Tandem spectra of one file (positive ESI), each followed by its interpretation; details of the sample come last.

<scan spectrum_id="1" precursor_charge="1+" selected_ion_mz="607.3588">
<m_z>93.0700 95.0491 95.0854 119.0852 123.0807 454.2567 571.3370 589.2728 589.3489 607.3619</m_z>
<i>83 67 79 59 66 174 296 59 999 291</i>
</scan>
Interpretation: Formula only (level 4): C32H50N2O9, [M+H]+. It comes off at 8.2 min.
Peak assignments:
- 607.3619 = precursor
- 589.3489 = C32H49N2O8+
- 571.3370 = C32H47N2O7+
- 454.2567 = C24H38O8+•
- 123.0807 = C8H11O+
- 119.0852 = C9H11+
- 95.0854 = C7H11+
- 95.0491 = C6H7O+
- 93.0700 = C7H9+

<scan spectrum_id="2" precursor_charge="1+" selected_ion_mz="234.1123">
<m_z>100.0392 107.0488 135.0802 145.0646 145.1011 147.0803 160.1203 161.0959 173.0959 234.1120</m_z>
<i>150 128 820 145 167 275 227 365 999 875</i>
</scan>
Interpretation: The ion is C13H16NO3+. It comes off at 8.1 min.
Peak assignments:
- 234.1120 = precursor
- 173.0959 = C12H13O+
- 161.0959 = C11H13O+
- 147.0803 = C10H11O+
- 145.0646 = C10H9O+
- 135.0802 = C9H11O+
- 107.0488 = C7H7O+
- 100.0392 = C4H6NO2+

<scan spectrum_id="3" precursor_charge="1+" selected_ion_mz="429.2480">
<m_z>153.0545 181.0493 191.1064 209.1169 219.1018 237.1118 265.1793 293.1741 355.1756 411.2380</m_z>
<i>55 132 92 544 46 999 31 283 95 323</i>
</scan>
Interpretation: The ion is C22H37O8+. It comes off at 8.2 min.
Peak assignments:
- 411.2380 = C22H35O7+
- 355.1756 = C18H27O7+
- 293.1741 = C17H25O4+
- 237.1118 = C13H17O4+
- 219.1018 = C13H15O3+
- 209.1169 = C12H17O3+
- 191.1064 = C12H15O2+
- 181.0493 = C9H9O4+
- 153.0545 = C8H9O3+

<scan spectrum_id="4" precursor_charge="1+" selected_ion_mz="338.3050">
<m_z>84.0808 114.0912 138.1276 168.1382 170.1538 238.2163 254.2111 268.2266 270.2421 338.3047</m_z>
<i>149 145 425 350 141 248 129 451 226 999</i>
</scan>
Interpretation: The ion is C21H40NO2+. It comes off at 8.3 min.
Peak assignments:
- 338.3047 = precursor
- 270.2421 = C16H32NO2+
- 268.2266 = C16H30NO2+
- 254.2111 = C15H28NO2+
- 238.2163 = C15H28NO+
- 170.1538 = C10H20NO+
- 168.1382 = C10H18NO+
- 138.1276 = C9H16N+
- 114.0912 = C6H12NO+
- 84.0808 = C5H10N+

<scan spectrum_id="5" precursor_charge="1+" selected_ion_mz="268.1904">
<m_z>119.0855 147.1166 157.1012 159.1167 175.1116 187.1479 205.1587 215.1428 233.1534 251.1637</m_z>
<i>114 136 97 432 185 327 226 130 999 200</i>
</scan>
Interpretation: Ion C15H26NO3+, likely [M+NH4]+ of C15H22O3; structure open. It comes off at 8.2 min.
Peak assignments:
- 251.1637 = C15H23O3+
- 233.1534 = C15H21O2+
- 215.1428 = C15H19O+
- 205.1587 = C14H21O+
- 187.1479 = C14H19+
- 175.1116 = C12H15O+
- 159.1167 = C12H15+
- 157.1012 = C12H13+
- 147.1166 = C11H15+
- 119.0855 = C9H11+

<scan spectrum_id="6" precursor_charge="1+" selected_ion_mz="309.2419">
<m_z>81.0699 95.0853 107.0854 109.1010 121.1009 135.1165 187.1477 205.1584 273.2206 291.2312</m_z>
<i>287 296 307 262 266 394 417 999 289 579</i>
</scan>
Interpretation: The ion is C19H33O3+. It comes off at 8.1 min.
Peak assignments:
- 291.2312 = C19H31O2+
- 273.2206 = C19H29O+
- 205.1584 = C14H21O+
- 135.1165 = C10H15+
- 109.1010 = C8H13+
- 107.0854 = C8H11+
- 95.0853 = C7H11+
- 81.0699 = C6H9+

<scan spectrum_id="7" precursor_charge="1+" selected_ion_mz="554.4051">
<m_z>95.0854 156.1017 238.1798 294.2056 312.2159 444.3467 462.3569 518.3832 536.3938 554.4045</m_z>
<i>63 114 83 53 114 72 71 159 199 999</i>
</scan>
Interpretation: Ion C31H56NO7+, likely [M+H]+ of C31H55NO7; structure open. It comes off at 8.4 min.
Peak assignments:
- 554.4045 = precursor
- 536.3938 = C31H54NO6+
- 518.3832 = C31H52NO5+
- 462.3569 = C28H48NO4+
- 444.3467 = C28H46NO3+
- 312.2159 = C17H30NO4+
- 294.2056 = C17H28NO3+
- 238.1798 = C14H24NO2+
- 156.1017 = C8H14NO2+
- 95.0854 = C7H11+

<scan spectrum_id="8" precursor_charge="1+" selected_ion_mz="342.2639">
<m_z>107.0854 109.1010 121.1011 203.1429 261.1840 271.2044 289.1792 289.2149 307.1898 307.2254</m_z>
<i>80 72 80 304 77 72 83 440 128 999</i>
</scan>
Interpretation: Ion C19H36NO4+, likely [M+NH4]+ of C19H32O4; structure open. It comes off at 8.4 min.
Peak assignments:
- 307.2254 = C19H31O3+
- 289.2149 = C19H29O2+
- 271.2044 = C19H27O+
- 261.1840 = C17H25O2+
- 109.1010 = C8H13+
- 107.0854 = C8H11+

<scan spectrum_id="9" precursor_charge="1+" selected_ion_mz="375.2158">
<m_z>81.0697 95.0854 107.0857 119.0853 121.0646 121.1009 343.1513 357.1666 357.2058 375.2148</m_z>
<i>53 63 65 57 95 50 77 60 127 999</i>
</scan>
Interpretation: The ion is C22H31O5+. It comes off at 8.2 min.
Peak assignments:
- 375.2148 = precursor
- 357.2058 = C22H29O4+
- 121.0646 = C8H9O+
- 119.0853 = C9H11+
- 107.0857 = C8H11+
- 95.0854 = C7H11+
- 81.0697 = C6H9+

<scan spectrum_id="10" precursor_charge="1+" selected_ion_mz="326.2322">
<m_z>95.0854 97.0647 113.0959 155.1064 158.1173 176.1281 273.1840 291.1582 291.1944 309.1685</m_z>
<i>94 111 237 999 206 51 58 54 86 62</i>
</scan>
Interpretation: The ion is C18H32NO4+. It comes off at 8.2 min.
Peak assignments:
- 291.1944 = C18H27O3+
- 273.1840 = C18H25O2+
- 176.1281 = C8H18NO3+
- 158.1173 = C8H16NO2+
- 155.1064 = C9H15O2+
- 113.0959 = C7H13O+
- 97.0647 = C6H9O+
- 95.0854 = C7H11+

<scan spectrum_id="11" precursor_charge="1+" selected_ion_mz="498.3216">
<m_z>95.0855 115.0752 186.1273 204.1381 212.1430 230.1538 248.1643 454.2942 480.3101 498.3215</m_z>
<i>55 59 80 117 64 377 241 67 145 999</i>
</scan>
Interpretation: The ion is C30H44NO5+. It comes off at 8.4 min.
Peak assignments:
- 498.3215 = precursor
- 480.3101 = C30H42NO4+
- 454.2942 = C28H40NO4+
- 248.1643 = C15H22NO2+
- 230.1538 = C15H20NO+
- 212.1430 = C15H18N+
- 204.1381 = C13H18NO+
- 186.1273 = C13H16N+
- 115.0752 = C6H11O2+
- 95.0855 = C7H11+

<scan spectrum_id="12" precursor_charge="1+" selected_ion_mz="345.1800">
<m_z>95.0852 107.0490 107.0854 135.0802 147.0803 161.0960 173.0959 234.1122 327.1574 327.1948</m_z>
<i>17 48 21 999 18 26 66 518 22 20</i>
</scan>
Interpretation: The ion is C19H25N2O4+. It comes off at 8.1 min.
Peak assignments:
- 234.1122 = C13H16NO3+
- 173.0959 = C12H13O+
- 135.0802 = C9H11O+
- 107.0490 = C7H7O+
